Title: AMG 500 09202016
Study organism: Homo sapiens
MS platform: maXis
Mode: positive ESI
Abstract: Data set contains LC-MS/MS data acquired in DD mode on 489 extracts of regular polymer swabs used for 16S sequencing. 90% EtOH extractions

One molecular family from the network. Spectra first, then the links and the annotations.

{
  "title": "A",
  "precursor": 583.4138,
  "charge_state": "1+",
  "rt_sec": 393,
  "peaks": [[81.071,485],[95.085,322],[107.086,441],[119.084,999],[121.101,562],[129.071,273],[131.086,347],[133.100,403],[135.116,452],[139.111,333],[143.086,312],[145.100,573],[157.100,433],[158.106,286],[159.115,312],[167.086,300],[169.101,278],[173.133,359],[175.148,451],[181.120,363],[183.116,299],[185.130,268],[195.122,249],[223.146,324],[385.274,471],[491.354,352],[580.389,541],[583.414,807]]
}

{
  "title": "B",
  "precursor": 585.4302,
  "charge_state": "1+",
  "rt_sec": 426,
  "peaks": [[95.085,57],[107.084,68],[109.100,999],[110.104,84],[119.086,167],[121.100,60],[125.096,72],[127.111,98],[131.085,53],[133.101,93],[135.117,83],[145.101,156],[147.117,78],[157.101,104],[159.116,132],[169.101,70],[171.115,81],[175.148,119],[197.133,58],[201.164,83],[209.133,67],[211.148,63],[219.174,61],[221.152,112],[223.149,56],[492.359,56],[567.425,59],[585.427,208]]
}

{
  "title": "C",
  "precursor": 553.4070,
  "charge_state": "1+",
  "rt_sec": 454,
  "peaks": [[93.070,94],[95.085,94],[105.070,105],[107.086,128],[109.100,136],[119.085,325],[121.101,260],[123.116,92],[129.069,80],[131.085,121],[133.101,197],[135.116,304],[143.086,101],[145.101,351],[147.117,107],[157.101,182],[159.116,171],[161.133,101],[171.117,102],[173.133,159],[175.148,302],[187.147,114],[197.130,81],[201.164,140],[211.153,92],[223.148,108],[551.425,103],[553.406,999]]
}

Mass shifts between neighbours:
C to B: +32.023, +CH4O
C to A: +30.007, +CH2O

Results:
B: Tentative: Antheraxanthin (C40H56O3, [M+H]+), CC12CC(O)CC(C)(C)C1(C=CC(C)=CC=CC(C)=CC=CC=C(C)C=CC=C(C)C=CC1=C(C)CC(O)CC1(C)C)O2, or a close isomer. (Lipids and lipid-like molecules > Prenol lipids)
C: Fragment formulas: 145.101 C11H13+, 119.085 C9H11+. Ion C39H53O2+; neutral C39H52O2, RDBE 14; structure open.
A: Composition C40H55O3+; not identified further. This ion alone may not settle the call.
